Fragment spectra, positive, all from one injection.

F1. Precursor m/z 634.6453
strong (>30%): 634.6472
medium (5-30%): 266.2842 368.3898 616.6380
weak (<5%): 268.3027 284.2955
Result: Composition C42H84NO2+; not identified further. RT 9.1 min.
Peaks:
m/z 266.2842 C18H36N+
m/z 284.2955 C18H38NO+
m/z 368.3898 C24H50NO+
m/z 616.6380 C42H82NO+ loss of H2O
m/z 634.6472 precursor

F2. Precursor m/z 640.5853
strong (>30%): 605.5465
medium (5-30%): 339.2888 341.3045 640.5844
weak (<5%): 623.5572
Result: Ion C39H78NO5+, likely [M+NH4]+ of C39H74O5; structure open. Likely class: Glycerolipids. RT 8.6 min.
Peaks:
m/z 339.2888 C21H39O3+
m/z 341.3045 C21H41O3+
m/z 605.5465 C39H73O4+ loss of H2O + NH3
m/z 640.5844 precursor

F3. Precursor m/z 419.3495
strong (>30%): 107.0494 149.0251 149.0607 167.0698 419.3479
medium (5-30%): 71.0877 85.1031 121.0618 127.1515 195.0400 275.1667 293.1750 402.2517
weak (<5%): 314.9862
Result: Not annotated. RT 8.3 min.

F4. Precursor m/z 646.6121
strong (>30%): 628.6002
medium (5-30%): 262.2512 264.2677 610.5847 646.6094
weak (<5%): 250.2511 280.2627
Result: Composition C42H80NO3+; not identified further. Likely class: Sphingolipids. RT 8.2 min.
Peaks:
m/z 262.2512 C18H32N+
m/z 264.2677 C18H34N+
m/z 280.2627 C18H34NO+
m/z 628.6002 C42H78NO2+ loss of H2O
m/z 646.6094 precursor

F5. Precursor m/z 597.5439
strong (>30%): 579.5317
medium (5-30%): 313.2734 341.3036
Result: Ion C37H73O5+, likely [M+H]+ of C37H72O5; structure open. Likely class: Glycerolipids. RT 8.4 min.
Peaks:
m/z 313.2734 C19H37O3+
m/z 341.3036 C21H41O3+
m/z 579.5317 C37H71O4+ loss of H2O

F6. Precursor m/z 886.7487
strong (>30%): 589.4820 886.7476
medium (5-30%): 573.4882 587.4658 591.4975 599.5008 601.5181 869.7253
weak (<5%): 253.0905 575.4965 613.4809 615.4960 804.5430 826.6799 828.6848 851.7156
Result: Ion formula probably C55H100NO7+. RT 9.2 min.
Peaks:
m/z 573.4882 C37H65O4+
m/z 587.4658 C37H63O5+
m/z 589.4820 C37H65O5+
m/z 591.4975 C37H67O5+
m/z 599.5008 C39H67O4+
m/z 601.5181 C39H69O4+
m/z 613.4809 C39H65O5+
m/z 615.4960 C39H67O5+
m/z 851.7156 C55H95O6+ loss of H2O + NH3
m/z 869.7253 C55H97O7+ loss of NH3
m/z 886.7476 precursor

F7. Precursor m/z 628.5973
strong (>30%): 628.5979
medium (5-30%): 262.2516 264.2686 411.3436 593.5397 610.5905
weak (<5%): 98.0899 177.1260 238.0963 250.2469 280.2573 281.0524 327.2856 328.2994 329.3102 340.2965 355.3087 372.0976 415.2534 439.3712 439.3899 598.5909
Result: No annotation. RT 8.2 min.

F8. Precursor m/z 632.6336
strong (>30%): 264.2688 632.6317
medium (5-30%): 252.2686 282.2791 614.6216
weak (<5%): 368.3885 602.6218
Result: Composition C42H82NO2+; not identified further. Likely class: Sphingolipids. RT 9.0 min.
Peaks:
m/z 252.2686 C17H34N+
m/z 264.2688 C18H34N+
m/z 282.2791 C18H36NO+
m/z 602.6218 C41H80NO+ loss of CH2O
m/z 614.6216 C42H80NO+ loss of H2O
m/z 632.6317 precursor

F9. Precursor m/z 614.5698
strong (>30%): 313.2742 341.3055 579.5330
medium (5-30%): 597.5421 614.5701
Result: Lipid: DG 16:0_18:0 (C37H72O5, [M+NH4]+). RT 8.4 min.
Peaks:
m/z 313.2742 C19H37O3+
m/z 341.3055 C21H41O3+
m/z 579.5330 C37H71O4+ loss of H2O + NH3
m/z 597.5421 C37H73O5+ loss of NH3
m/z 614.5701 precursor

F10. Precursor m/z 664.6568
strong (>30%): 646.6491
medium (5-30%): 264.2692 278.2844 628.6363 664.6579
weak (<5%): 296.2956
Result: Ion C43H86NO3+, likely [M+H]+ of C43H85NO3; structure open. Likely class: Sphingolipids. RT 9.1 min.
Peaks:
m/z 264.2692 C18H34N+
m/z 278.2844 C19H36N+
m/z 296.2956 C19H38NO+
m/z 628.6363 C43H82NO+ loss of 2 H2O
m/z 646.6491 C43H84NO2+ loss of H2O
m/z 664.6579 precursor

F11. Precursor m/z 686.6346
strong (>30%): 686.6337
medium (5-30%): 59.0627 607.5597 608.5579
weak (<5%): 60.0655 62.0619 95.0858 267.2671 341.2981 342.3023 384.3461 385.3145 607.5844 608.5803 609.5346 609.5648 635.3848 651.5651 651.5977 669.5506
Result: No annotation. RT 8.9 min.

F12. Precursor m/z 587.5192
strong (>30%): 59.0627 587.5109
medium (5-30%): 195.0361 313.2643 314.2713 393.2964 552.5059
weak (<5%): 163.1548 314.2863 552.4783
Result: Unassigned. RT 8.4 min.

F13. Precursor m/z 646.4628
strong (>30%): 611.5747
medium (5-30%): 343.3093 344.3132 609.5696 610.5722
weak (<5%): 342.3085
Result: No confident match or formula. RT 9.0 min.

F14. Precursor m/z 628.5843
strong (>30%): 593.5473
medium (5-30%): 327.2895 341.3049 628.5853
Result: Ion C38H78NO5+, likely [M+NH4]+ of C38H74O5; structure open. Likely class: Glycerolipids. RT 8.7 min.
Peaks:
m/z 327.2895 C20H39O3+
m/z 341.3049 C21H41O3+
m/z 593.5473 C38H73O4+ loss of H2O + NH3
m/z 628.5853 precursor

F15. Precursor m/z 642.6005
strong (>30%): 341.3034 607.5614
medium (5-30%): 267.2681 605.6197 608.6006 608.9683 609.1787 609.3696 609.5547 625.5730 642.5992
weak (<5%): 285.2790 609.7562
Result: Lipid: DG 18:0_18:0 (C39H76O5, [M+NH4]+). RT 8.9 min.
Peaks:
m/z 267.2681 C18H35O+
m/z 285.2790 C18H37O2+
m/z 341.3034 C21H41O3+
m/z 625.5730 C39H77O5+ loss of NH3
m/z 642.5992 precursor

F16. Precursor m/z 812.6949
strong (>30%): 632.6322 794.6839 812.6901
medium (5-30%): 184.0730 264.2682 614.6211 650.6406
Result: Ion C48H94NO8+, likely [M+H]+ of C48H93NO8; structure open. RT 8.5 min.
Peaks:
m/z 264.2682 C18H34N+
m/z 614.6211 C42H80NO+ loss of C6H14O7
m/z 632.6322 C42H82NO2+ loss of C6H12O6
m/z 650.6406 C42H84NO3+ loss of C6H10O5
m/z 794.6839 C48H92NO7+ loss of H2O
m/z 812.6901 precursor

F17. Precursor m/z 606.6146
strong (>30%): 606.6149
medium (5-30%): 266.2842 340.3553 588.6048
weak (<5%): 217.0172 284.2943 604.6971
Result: Composition C40H80NO2+; not identified further. RT 8.7 min.
Peaks:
m/z 266.2842 C18H36N+
m/z 284.2943 C18H38NO+
m/z 340.3553 C22H46NO+
m/z 588.6048 C40H78NO+ loss of H2O
m/z 606.6149 precursor

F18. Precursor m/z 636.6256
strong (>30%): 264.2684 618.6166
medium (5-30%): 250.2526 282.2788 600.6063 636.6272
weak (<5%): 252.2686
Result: Fragments are those of a ceramide. Mass fits Cer 41:1;O2, C41H81NO3, as [M+H]+. RT 8.8 min.
Peaks:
m/z 250.2526 C17H32N+
m/z 264.2684 C18H34N+
m/z 282.2788 C18H36NO+
m/z 600.6063 C41H78NO+ loss of 2 H2O
m/z 618.6166 C41H80NO2+ loss of H2O
m/z 636.6272 precursor

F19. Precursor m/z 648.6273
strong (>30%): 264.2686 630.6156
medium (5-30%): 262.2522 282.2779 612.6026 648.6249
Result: Level 3: Cer 18:1;O2/24:1 | C42H81NO3 | [M+H]+. RT 8.6 min.
Peaks:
m/z 262.2522 C18H32N+
m/z 264.2686 C18H34N+
m/z 282.2779 C18H36NO+
m/z 630.6156 C42H80NO2+ loss of H2O
m/z 648.6249 precursor

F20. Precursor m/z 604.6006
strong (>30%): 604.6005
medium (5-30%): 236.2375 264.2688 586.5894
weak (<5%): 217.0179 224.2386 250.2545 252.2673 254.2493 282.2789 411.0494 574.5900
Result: Composition C40H78NO2+; not identified further. Likely class: Sphingolipids. RT 8.6 min.
Peaks:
m/z 236.2375 C16H30N+
m/z 250.2545 C17H32N+
m/z 252.2673 C17H34N+
m/z 254.2493 C16H32NO+
m/z 264.2688 C18H34N+
m/z 282.2789 C18H36NO+
m/z 574.5900 C39H76NO+ loss of CH2O
m/z 586.5894 C40H76NO+ loss of H2O
m/z 604.6005 precursor

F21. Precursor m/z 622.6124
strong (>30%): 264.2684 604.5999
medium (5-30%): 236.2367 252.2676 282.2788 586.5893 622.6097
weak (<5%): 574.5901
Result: Cer 18:1;O2/22:0, C40H79NO3, [M+H]+; ceramide by its class-specific fragments. Double-bond positions are not determined. RT 8.6 min.
Peaks:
m/z 236.2367 C16H30N+
m/z 252.2676 C17H34N+
m/z 264.2684 C18H34N+
m/z 282.2788 C18H36NO+
m/z 586.5893 C40H76NO+ loss of 2 H2O
m/z 604.5999 C40H78NO2+ loss of H2O
m/z 622.6097 precursor

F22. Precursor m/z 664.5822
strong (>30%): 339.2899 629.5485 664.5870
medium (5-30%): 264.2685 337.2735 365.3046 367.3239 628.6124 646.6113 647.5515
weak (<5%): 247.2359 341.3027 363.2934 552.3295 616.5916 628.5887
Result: Composition C41H78NO5+; not identified further. Likely class: Glycerolipids. RT 8.3 min.
Peaks:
m/z 264.2685 C18H34N+
m/z 337.2735 C21H37O3+
m/z 339.2899 C21H39O3+
m/z 365.3046 C23H41O3+
m/z 629.5485 C41H73O4+ loss of H2O + NH3
m/z 664.5870 precursor

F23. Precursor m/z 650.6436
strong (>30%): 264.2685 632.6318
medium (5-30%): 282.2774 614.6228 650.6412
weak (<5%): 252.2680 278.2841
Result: ceramide; Cer 18:1;O2/24:0; C42H83NO3; [M+H]+. RT 8.9 min.
Peaks:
m/z 252.2680 C17H34N+
m/z 264.2685 C18H34N+
m/z 282.2774 C18H36NO+
m/z 614.6228 C42H80NO+ loss of 2 H2O
m/z 632.6318 C42H82NO2+ loss of H2O
m/z 650.6412 precursor

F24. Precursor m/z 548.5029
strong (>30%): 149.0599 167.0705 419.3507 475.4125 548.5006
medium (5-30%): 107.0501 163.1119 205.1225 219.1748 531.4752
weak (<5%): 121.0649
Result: Composition C35H66NO3+; not identified further. Likely class: Fatty Acyls. RT 8.2 min.
Peaks:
m/z 107.0501 C7H7O+
m/z 149.0599 C9H9O2+
m/z 163.1119 C11H15O+
m/z 167.0705 C9H11O3+
m/z 205.1225 C13H17O2+
m/z 219.1748 C15H23O+
m/z 419.3507 C27H47O3+ loss of C8H19N
m/z 475.4125 C31H55O3+ loss of C4H11N
m/z 531.4752 C35H63O3+ loss of NH3
m/z 548.5006 precursor

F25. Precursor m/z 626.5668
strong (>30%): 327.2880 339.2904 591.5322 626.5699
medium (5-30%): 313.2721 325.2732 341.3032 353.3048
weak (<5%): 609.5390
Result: Ion C38H76NO5+, likely [M+NH4]+ of C38H72O5; structure open. Likely class: Glycerolipids. RT 8.3 min.
Peaks:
m/z 313.2721 C19H37O3+
m/z 325.2732 C20H37O3+
m/z 327.2880 C20H39O3+
m/z 339.2904 C21H39O3+
m/z 341.3032 C21H41O3+
m/z 353.3048 C22H41O3+
m/z 591.5322 C38H71O4+ loss of H2O + NH3
m/z 626.5699 precursor

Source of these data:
Source: Homo sapiens
Sample metadata: material: fasted plasma; clinical group: healthy control; method: positive mode QTOF
Project: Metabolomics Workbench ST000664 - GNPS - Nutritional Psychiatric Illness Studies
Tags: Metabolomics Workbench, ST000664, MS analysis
